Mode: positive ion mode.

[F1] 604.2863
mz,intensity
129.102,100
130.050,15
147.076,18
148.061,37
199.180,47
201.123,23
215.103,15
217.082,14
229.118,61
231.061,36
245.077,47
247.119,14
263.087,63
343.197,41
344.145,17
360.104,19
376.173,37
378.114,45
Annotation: C25H42N5O12+; most likely C25H41N5O12 as [M+H]+. No structure assigned. Likely class: Carboxylic acids and derivatives. (p = 0.94). Retention time: 99 s.
Peak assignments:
378.114 C13H20N3O10+
376.173 C15H26N3O8+
360.104 C13H18N3O9+
344.145 C14H22N3O7+
263.087 C9H15N2O7+
245.077 C9H13N2O6+
231.061 C8H11N2O6+
229.118 C10H17N2O4+
217.082 C8H13N2O5+
215.103 C9H15N2O4+
201.123 C9H17N2O3+
199.180 C11H23N2O+
148.061 C5H10NO4+
147.076 C5H11N2O3+
130.050 C5H8NO3+
129.102 C6H13N2O+

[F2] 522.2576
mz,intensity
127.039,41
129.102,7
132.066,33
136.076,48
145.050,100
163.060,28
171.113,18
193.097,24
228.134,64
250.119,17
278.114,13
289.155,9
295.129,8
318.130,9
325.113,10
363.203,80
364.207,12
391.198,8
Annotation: C24H36N5O8+; most likely C24H35N5O8 as [M+H]+. No structure assigned. (p = 0.95). Retention time: 100 s.
Peak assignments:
391.198 C19H27N4O5+
325.113 C13H17N4O6+
318.130 C12H20N3O7+
295.129 C14H19N2O5+
289.155 C16H21N2O3+
278.114 C13H16N3O4+
250.119 C12H16N3O3+
228.134 C10H18N3O3+
193.097 C10H13N2O2+
171.113 C8H15N2O2+
163.060 C6H11O5+
145.050 C6H9O4+
136.076 C8H10NO+
132.066 C5H10NO3+
129.102 C6H13N2O+
127.039 C6H7O3+

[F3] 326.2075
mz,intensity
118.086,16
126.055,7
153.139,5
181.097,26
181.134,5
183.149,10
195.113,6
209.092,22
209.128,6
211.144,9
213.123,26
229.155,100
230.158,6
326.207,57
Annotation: C16H28N3O4+; most likely C16H27N3O4 as [M+H]+. No structure assigned. Likely class: Polypeptides. (p = 0.99). Retention time: 102 s.
Candidates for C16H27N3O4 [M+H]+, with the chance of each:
Pro-Pro-Ile, CCC(C)C(NC(=O)C1CCCN1C(=O)C1CCCN1)C(=O)O 0.20
Pro-Pro-Leu, CC(C)CC(NC(=O)C1CCCN1C(=O)C1CCCN1)C(=O)O 0.08
something else 0.72
Peak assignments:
326.207 C16H28N3O4+ precursor
229.155 C11H21N2O3+ (C5H7NO lost)
213.123 C10H17N2O3+
211.144 C11H19N2O2+
209.128 C11H17N2O2+
209.092 C10H13N2O3+
195.113 C10H15N2O2+
183.149 C10H19N2O+
181.134 C10H17N2O+
181.097 C9H13N2O2+
153.139 C9H17N2+
126.055 C6H8NO2+
118.086 C5H12NO2+

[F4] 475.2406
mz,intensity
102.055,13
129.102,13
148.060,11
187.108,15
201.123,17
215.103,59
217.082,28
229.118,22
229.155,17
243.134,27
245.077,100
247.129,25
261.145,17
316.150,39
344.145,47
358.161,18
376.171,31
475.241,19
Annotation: C20H35N4O9+; most likely C20H34N4O9 as [M+H]+. No structure assigned. Likely class: Polypeptides. (p = 0.99). Retention time: 105 s.
Peak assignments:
475.241 C20H35N4O9+ precursor
376.171 C15H26N3O8+ (C5H9NO lost)
358.161 C15H24N3O7+
344.145 C14H22N3O7+
316.150 C13H22N3O6+
261.145 C11H21N2O5+
247.129 C10H19N2O5+
245.077 C9H13N2O6+
243.134 C11H19N2O4+
229.155 C11H21N2O3+
229.118 C10H17N2O4+
217.082 C8H13N2O5+
215.103 C9H15N2O4+
201.123 C9H17N2O3+
187.108 C8H15N2O3+
148.060 C5H10NO4+
129.102 C6H13N2O+
102.055 C4H8NO2+

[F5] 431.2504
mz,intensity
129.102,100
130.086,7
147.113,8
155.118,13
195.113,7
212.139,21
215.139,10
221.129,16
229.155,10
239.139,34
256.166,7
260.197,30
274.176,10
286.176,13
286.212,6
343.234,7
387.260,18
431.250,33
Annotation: C19H35N4O7+; most likely C19H34N4O7 as [M+H]+. No structure assigned. (p = 0.94). Retention time: 106 s.
Peak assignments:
431.250 C19H35N4O7+ precursor
387.260 C18H35N4O5+ (CO2 lost)
343.234 C16H31N4O4+ (C3H4O3 lost)
286.212 C14H28N3O3+
286.176 C13H24N3O4+
274.176 C12H24N3O4+
260.197 C12H26N3O3+
256.166 C12H22N3O3+
239.139 C12H19N2O3+
229.155 C11H21N2O3+
221.129 C12H17N2O2+
215.139 C10H19N2O3+
212.139 C10H18N3O2+
195.113 C10H15N2O2+
155.118 C8H15N2O+
147.113 C6H15N2O2+
130.086 C6H12NO2+
129.102 C6H13N2O+

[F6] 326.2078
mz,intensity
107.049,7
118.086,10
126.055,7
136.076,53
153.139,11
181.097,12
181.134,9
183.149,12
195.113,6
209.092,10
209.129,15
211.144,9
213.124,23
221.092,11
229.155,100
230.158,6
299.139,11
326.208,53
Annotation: C16H28N3O4+; most likely C16H27N3O4 as [M+H]+. No structure assigned. (p = 1.00). Retention time: 107 s.
Peak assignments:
326.208 C16H28N3O4+ precursor
229.155 C11H21N2O3+ (C5H7NO lost)
213.124 C10H17N2O3+
211.144 C11H19N2O2+
209.129 C11H17N2O2+
209.092 C10H13N2O3+
195.113 C10H15N2O2+
183.149 C10H19N2O+
181.134 C10H17N2O+
181.097 C9H13N2O2+
153.139 C9H17N2+
136.076 C8H10NO+
126.055 C6H8NO2+
118.086 C5H12NO2+
107.049 C7H7O+

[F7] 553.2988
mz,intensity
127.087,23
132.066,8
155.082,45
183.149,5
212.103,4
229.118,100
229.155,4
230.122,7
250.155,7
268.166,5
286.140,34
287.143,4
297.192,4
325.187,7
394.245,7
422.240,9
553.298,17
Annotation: C25H41N6O8+; most likely C25H40N6O8 as [M+H]+. No structure assigned. Likely class: Polypeptides. (p = 0.91). Retention time: 109 s.
Peak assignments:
553.298 C25H41N6O8+ precursor
422.240 C20H32N5O5+
297.192 C14H25N4O3+
286.140 C12H20N3O5+
268.166 C13H22N3O3+
250.155 C13H20N3O2+
229.155 C11H21N2O3+
229.118 C10H17N2O4+
212.103 C9H14N3O3+
183.149 C10H19N2O+
155.082 C7H11N2O2+
132.066 C5H10NO3+
127.087 C6H11N2O+

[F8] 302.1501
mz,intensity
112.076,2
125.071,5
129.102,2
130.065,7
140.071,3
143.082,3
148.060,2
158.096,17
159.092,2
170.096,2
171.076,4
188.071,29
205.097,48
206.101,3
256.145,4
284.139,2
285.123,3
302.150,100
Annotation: The ion is C16H20N3O3+. Likely class: Carboxylic acids and derivatives. (p = 0.93). Retention time: 113 s.
Peak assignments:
302.150 C16H20N3O3+ precursor
285.123 C16H17N2O3+ (NH3 lost)
256.145 C15H18N3O+ (CH2O2 lost)
205.097 C11H13N2O2+ (C5H7NO lost)
188.071 C11H10NO2+
171.076 C7H11N2O3+
159.092 C10H11N2+
158.096 C11H12N+
143.082 C6H11N2O2+
140.071 C7H10NO2+
130.065 C9H8N+
125.071 C6H9N2O+

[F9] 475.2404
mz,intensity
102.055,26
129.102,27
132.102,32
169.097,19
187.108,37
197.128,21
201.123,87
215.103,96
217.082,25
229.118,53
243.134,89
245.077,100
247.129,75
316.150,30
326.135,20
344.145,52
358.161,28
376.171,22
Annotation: C20H35N4O9+; most likely C20H34N4O9 as [M+H]+. No structure assigned. Likely class: Polypeptides. (p = 0.99). Retention time: 116 s.
Peak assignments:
376.171 C15H26N3O8+ (C5H9NO lost)
358.161 C15H24N3O7+
344.145 C14H22N3O7+
326.135 C14H20N3O6+
316.150 C13H22N3O6+
247.129 C10H19N2O5+
245.077 C9H13N2O6+
243.134 C11H19N2O4+
229.118 C10H17N2O4+
217.082 C8H13N2O5+
215.103 C9H15N2O4+
201.123 C9H17N2O3+
197.128 C10H17N2O2+
187.108 C8H15N2O3+
169.097 C8H13N2O2+
132.102 C6H14NO2+
129.102 C6H13N2O+
102.055 C4H8NO2+

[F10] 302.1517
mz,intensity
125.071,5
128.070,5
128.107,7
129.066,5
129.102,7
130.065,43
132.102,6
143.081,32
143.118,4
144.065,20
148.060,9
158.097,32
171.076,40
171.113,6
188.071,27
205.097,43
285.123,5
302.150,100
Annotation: C16H20N3O3+; most likely C16H19N3O3 as [M+H]+. No structure assigned. (p = 0.97). Retention time: 119 s.
Candidates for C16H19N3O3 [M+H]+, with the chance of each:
prolyltryptophan, O=C(O)C(Cc1c[nH]c2ccccc12)NC(=O)C1CCCN1 0.11
something else 0.89
Peak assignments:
302.150 C16H20N3O3+ precursor
285.123 C16H17N2O3+ (NH3 lost)
205.097 C11H13N2O2+ (C5H7NO lost)
188.071 C11H10NO2+
171.113 C8H15N2O2+
171.076 C7H11N2O3+
158.097 C11H12N+
144.065 C6H10NO3+
143.118 C7H15N2O+
143.081 C6H11N2O2+
132.102 C6H14NO2+
130.065 C9H8N+
129.102 C6H13N2O+
129.066 C5H9N2O2+
128.107 C7H14NO+
128.070 C6H10NO2+
125.071 C6H9N2O+

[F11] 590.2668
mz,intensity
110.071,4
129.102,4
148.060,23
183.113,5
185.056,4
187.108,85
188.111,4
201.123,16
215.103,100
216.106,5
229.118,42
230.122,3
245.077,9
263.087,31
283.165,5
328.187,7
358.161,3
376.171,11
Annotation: C24H40N5O12+; most likely C24H39N5O12 as [M+H]+. No structure assigned. Likely class: Polypeptides. (p = 1.00). Retention time: 121 s.
Peak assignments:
376.171 C15H26N3O8+
328.187 C15H26N3O5+
283.165 C14H23N2O4+
263.087 C9H15N2O7+
245.077 C9H13N2O6+
229.118 C10H17N2O4+
215.103 C9H15N2O4+
201.123 C9H17N2O3+
187.108 C8H15N2O3+
183.113 C9H15N2O2+
148.060 C5H10NO4+
129.102 C6H13N2O+
110.071 C5H8N3+

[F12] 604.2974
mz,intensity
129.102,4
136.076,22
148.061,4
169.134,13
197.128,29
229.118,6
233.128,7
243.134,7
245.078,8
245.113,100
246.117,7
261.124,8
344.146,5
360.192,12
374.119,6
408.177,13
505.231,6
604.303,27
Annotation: C29H42N5O9+; most likely C29H41N5O9 as [M+H]+. No structure assigned. Likely class: Polypeptides. (p = 0.98). Retention time: 123 s.
Candidates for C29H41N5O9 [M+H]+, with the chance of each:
CC(C)C(N)C(=O)N1CCCC1C(=O)NC(Cc1ccc(O)cc1)C(=O)N1CCCC1C(=O)NC(CCC(=O)O)C(=O)O (in silico) 0.22
something else 0.78
Peak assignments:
604.303 C29H42N5O9+ precursor
408.177 C19H26N3O7+
374.119 C14H20N3O9+
360.192 C19H26N3O4+
344.146 C14H22N3O7+
261.124 C14H17N2O3+
245.113 C10H17N2O5+
245.078 C9H13N2O6+
243.134 C11H19N2O4+
233.128 C13H17N2O2+
229.118 C10H17N2O4+
197.128 C10H17N2O2+
169.134 C9H17N2O+
136.076 C8H10NO+

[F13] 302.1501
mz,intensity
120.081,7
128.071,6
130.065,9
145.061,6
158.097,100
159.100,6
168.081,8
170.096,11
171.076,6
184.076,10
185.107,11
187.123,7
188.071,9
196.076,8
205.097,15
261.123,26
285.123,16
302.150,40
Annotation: C16H20N3O3+; most likely C16H19N3O3 as [M+H]+. No structure assigned. (p = 0.97). Retention time: 124 s.
Candidates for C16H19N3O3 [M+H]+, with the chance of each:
CC(NC(=O)C1Cc2c([nH]c3ccccc23)C(C)N1)C(=O)O (in silico) 0.16
something else 0.84
Peak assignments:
302.150 C16H20N3O3+ precursor
285.123 C16H17N2O3+ (NH3 lost)
261.123 C14H17N2O3+ (C2H3N lost)
205.097 C11H13N2O2+ (C5H7NO lost)
196.076 C13H10NO+
188.071 C11H10NO2+
187.123 C12H15N2+
185.107 C12H13N2+
184.076 C12H10NO+
171.076 C7H11N2O3+
170.096 C12H12N+
168.081 C12H10N+
158.097 C11H12N+
145.061 C5H9N2O3+
130.065 C9H8N+
128.071 C6H10NO2+
120.081 C8H10N+

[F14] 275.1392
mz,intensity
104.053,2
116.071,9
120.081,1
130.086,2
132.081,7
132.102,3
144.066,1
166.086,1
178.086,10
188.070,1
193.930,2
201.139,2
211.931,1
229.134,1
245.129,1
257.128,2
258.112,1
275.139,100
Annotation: The ion is C15H19N2O3+. Likely class: Carboxylic acids and derivatives. (p = 0.99). Retention time: 130 s.
Peak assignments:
275.139 C15H19N2O3+ precursor
258.112 C15H16NO3+ (NH3 lost)
257.128 C15H17N2O2+ (H2O lost)
245.129 C14H17N2O2+ (CH2O lost)
229.134 C14H17N2O+ (CH2O2 lost)
201.139 C13H17N2+ (C2H2O3 lost)
188.070 C11H10NO2+ (C4H9NO lost)
178.086 C10H12NO2+ (C5H7NO lost)
166.086 C9H12NO2+
144.066 C6H10NO3+
132.102 C6H14NO2+
132.081 C9H10N+
130.086 C6H12NO2+
120.081 C8H10N+
116.071 C5H10NO2+

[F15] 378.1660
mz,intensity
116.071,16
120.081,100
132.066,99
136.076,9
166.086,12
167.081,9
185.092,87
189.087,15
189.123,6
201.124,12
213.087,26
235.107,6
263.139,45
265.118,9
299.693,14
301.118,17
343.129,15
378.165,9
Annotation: C18H24N3O6+; most likely C18H23N3O6 as [M+H]+. No structure assigned. Likely class: Carboxylic acids and derivatives. (p = 0.96). Retention time: 134 s.
Peak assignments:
378.165 C18H24N3O6+ precursor
343.129 C18H19N2O5+ (H2O + NH3 lost)
301.118 C16H17N2O4+ (C2H7NO2 lost)
265.118 C13H17N2O4+
263.139 C14H19N2O3+
235.107 C12H15N2O3+
213.087 C9H13N2O4+
201.124 C9H17N2O3+
189.123 C8H17N2O3+
189.087 C7H13N2O4+
185.092 C8H13N2O3+
167.081 C8H11N2O2+
166.086 C9H12NO2+
136.076 C8H10NO+
132.066 C5H10NO3+
120.081 C8H10N+
116.071 C5H10NO2+

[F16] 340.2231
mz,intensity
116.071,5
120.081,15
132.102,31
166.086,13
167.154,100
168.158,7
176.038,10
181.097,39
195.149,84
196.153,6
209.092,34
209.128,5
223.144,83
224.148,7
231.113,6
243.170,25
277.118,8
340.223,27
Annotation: C17H30N3O4+; most likely C17H29N3O4 as [M+H]+. No structure assigned. (p = 0.98). Retention time: 137 s.
Peak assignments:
340.223 C17H30N3O4+ precursor
243.170 C12H23N2O3+ (C5H7NO lost)
223.144 C12H19N2O2+
209.128 C11H17N2O2+
209.092 C10H13N2O3+
195.149 C11H19N2O+
181.097 C9H13N2O2+
167.154 C10H19N2+
166.086 C9H12NO2+
132.102 C6H14NO2+
120.081 C8H10N+
116.071 C5H10NO2+

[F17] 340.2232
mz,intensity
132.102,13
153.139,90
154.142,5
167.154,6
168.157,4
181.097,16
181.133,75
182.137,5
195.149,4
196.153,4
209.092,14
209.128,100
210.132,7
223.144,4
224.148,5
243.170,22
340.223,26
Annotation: C17H30N3O4+; most likely C17H29N3O4 as [M+H]+. No structure assigned. (p = 0.98). Retention time: 148 s.
Peak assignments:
340.223 C17H30N3O4+ precursor
243.170 C12H23N2O3+ (C5H7NO lost)
209.128 C11H17N2O2+
209.092 C10H13N2O3+
181.133 C10H17N2O+
181.097 C9H13N2O2+
167.154 C10H19N2+
153.139 C9H17N2+
132.102 C6H14NO2+

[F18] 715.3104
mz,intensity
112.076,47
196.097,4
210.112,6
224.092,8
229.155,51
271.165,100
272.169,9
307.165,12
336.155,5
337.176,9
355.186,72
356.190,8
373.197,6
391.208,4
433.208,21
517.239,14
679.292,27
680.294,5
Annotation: Not annotated. Retention time: 150 s.

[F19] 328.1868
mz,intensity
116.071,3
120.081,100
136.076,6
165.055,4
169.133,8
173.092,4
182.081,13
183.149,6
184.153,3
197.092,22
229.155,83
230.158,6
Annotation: Tentative composition C15H26N3O5+. This ion alone may not settle the call. (p = 0.80). Retention time: 151 s.
Peak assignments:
229.155 C11H21N2O3+ (C4H5NO2 lost)
197.092 C9H13N2O3+
183.149 C10H19N2O+
182.081 C9H12NO3+
169.133 C9H17N2O+
136.076 C8H10NO+
120.081 C8H10N+

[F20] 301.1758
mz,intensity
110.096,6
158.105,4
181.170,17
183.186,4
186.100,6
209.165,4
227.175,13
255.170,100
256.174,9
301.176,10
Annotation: C14H25N2O5+; most likely C14H24N2O5 as [M+H]+. No structure assigned. Likely class: Carboxylic acids and derivatives. (p = 0.89). Retention time: 156 s.
Peak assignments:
301.176 C14H25N2O5+ precursor
255.170 C13H23N2O3+ (CH2O2 lost)
227.175 C12H23N2O2+ (C2H2O3 lost)
181.170 C11H21N2+
110.096 C7H12N+

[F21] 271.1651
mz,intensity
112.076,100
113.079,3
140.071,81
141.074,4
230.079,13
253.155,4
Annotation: C13H23N2O4+; most likely C13H22N2O4 as [M+H]+. No structure assigned. Likely class: Carboxylic acids and derivatives. (p = 0.97). Retention time: 158 s.
Peak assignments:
140.071 C7H10NO2+
112.076 C6H10NO+

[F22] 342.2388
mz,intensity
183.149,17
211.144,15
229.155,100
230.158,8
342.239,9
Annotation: Neutral formula C17H31N3O4 ([M+H]+); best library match diprotin A, SMILES CCC(C)C(N)C(=O)N1CCCC1C(=O)NC(C(=O)O)C(C)CC. Isomers are not excluded. Belongs to Organic acids and derivatives / Carboxylic acids and derivatives. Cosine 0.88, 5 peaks. Retention time: 158 s.
Peak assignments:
342.239 C17H32N3O4+ precursor
229.155 C11H21N2O3+
211.144 C11H19N2O2+
183.149 C10H19N2O+

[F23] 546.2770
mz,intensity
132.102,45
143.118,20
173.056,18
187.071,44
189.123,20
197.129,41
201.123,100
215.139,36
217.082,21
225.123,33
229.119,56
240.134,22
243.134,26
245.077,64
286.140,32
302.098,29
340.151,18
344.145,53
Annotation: C23H40N5O10+; most likely C23H39N5O10 as [M+H]+. No structure assigned. (p = 0.99). Retention time: 161 s.
Peak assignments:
344.145 C14H22N3O7+
340.151 C15H22N3O6+
302.098 C11H16N3O7+
286.140 C12H20N3O5+
245.077 C9H13N2O6+
243.134 C11H19N2O4+
240.134 C11H18N3O3+
229.119 C10H17N2O4+
225.123 C11H17N2O3+
217.082 C8H13N2O5+
215.139 C10H19N2O3+
201.123 C9H17N2O3+
197.129 C10H17N2O2+
189.123 C8H17N2O3+
187.071 C7H11N2O4+
173.056 C6H9N2O4+
143.118 C7H15N2O+
132.102 C6H14NO2+

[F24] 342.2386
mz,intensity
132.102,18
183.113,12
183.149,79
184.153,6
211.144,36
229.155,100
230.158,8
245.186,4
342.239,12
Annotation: [M+H]+ of C17H31N3O4: diprotin A, CCC(C)C(N)C(=O)N1CCCC1C(=O)NC(C(=O)O)C(C)CC, or an isomer much like it. Likely class: Carboxylic acids and derivatives. (p = 0.95). Retention time: 164 s.
Candidates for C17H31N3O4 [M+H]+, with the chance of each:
diprotin A, CCC(C)C(N)C(=O)N1CCCC1C(=O)NC(C(=O)O)C(C)CC 0.19
Leu-Pro-Ile, CCC(C)C(NC(=O)C1CCCN1C(=O)C(N)CC(C)C)C(=O)O 0.07
Ile-Pro-Leu, CCC(C)C(N)C(=O)N1CCCC1C(=O)NC(CC(C)C)C(=O)O 0.06
Leu-Pro-Leu, CC(C)CC(N)C(=O)N1CCCC1C(=O)NC(CC(C)C)C(=O)O 0.05
something else 0.63
Peak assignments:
342.239 C17H32N3O4+ precursor
245.186 C12H25N2O3+ (C5H7NO lost)
229.155 C11H21N2O3+
211.144 C11H19N2O2+
183.149 C10H19N2O+
183.113 C9H15N2O2+
132.102 C6H14NO2+

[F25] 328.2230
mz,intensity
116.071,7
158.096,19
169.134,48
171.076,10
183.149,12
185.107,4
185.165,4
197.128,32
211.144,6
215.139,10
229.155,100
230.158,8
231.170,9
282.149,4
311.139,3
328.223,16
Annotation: C16H30N3O4+; most likely C16H29N3O4 as [M+H]+. No structure assigned. (p = 1.00). Retention time: 164 s.
Peak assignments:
328.223 C16H30N3O4+ precursor
231.170 C11H23N2O3+ (C5H7NO lost)
229.155 C11H21N2O3+ (C5H9NO lost)
215.139 C10H19N2O3+
211.144 C11H19N2O2+
197.128 C10H17N2O2+
183.149 C10H19N2O+
171.076 C7H11N2O3+
169.134 C9H17N2O+
158.096 C11H12N+
116.071 C5H10NO2+

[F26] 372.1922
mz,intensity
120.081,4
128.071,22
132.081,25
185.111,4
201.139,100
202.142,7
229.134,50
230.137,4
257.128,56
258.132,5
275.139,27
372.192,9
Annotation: C20H26N3O4+; most likely C20H25N3O4 as [M+H]+. No structure assigned. Likely class: Carboxylic acids and derivatives. (p = 0.98). Retention time: 165 s.
Peak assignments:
372.192 C20H26N3O4+ precursor
275.139 C15H19N2O3+ (C5H7NO lost)
257.128 C15H17N2O2+
229.134 C14H17N2O+
201.139 C13H17N2+
132.081 C9H10N+
128.071 C6H10NO2+

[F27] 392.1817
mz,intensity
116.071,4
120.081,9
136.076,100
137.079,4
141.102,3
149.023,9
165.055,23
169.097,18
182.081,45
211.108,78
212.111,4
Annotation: C19H26N3O6+; most likely C19H25N3O6 as [M+H]+. No structure assigned. (p = 0.79). Retention time: 166 s.
Peak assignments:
211.108 C10H15N2O3+
182.081 C9H12NO3+
169.097 C8H13N2O2+
165.055 C9H9O3+
149.023 C8H5O3+
136.076 C8H10NO+
120.081 C8H10N+
116.071 C5H10NO2+

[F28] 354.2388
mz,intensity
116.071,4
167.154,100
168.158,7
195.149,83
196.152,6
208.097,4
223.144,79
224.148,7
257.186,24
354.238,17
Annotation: C18H32N3O4+; most likely C18H31N3O4 as [M+H]+. No structure assigned. Likely class: Carboxylic acids and derivatives. (p = 0.92). Retention time: 168 s.
Peak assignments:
354.238 C18H32N3O4+ precursor
257.186 C13H25N2O3+ (C5H7NO lost)
223.144 C12H19N2O2+
208.097 C11H14NO3+
195.149 C11H19N2O+
167.154 C10H19N2+

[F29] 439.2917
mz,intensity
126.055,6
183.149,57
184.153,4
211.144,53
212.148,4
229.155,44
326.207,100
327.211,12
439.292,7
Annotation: C22H39N4O5+; most likely C22H38N4O5 as [M+H]+. No structure assigned. Likely class: Polypeptides. (p = 1.00). Retention time: 168 s.
Candidates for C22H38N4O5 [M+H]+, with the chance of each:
CC(C)CC(N)C(=O)N1CCCC1C(=O)N1CCCC1C(=O)NC(CC(C)C)C(=O)O 0.09
CCC(C)C(N)C(=O)N1CCCC1C(=O)N1CCCC1C(=O)NC(CC(C)C)C(=O)O (in silico) 0.07
CCC(C)C(NC(=O)C1CCCN1C(=O)C1CCCN1C(=O)C(N)CC(C)C)C(=O)O (in silico) 0.04
CCC(C)C(N)C(=O)N1CCCC1C(=O)N1CCCC1C(=O)NC(C(=O)O)C(C)CC (in silico) 0.04
something else 0.76
Peak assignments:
439.292 C22H39N4O5+ precursor
326.207 C16H28N3O4+
229.155 C11H21N2O3+
211.144 C11H19N2O2+
183.149 C10H19N2O+
126.055 C6H8NO2+

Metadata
Organism: Bacillus sp. BK100
MS platform: Q Exactive
Preparation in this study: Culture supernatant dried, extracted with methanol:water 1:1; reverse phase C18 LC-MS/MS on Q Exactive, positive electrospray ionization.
Run details: extract: methanol-water (1:1); medium: R2A; material: culture supernatant; method: C18 reverse phase, positive mode, Q Exactive; strain: Bacillus sp. BK100
Title: Populus trees 153 microbial isolates
Repository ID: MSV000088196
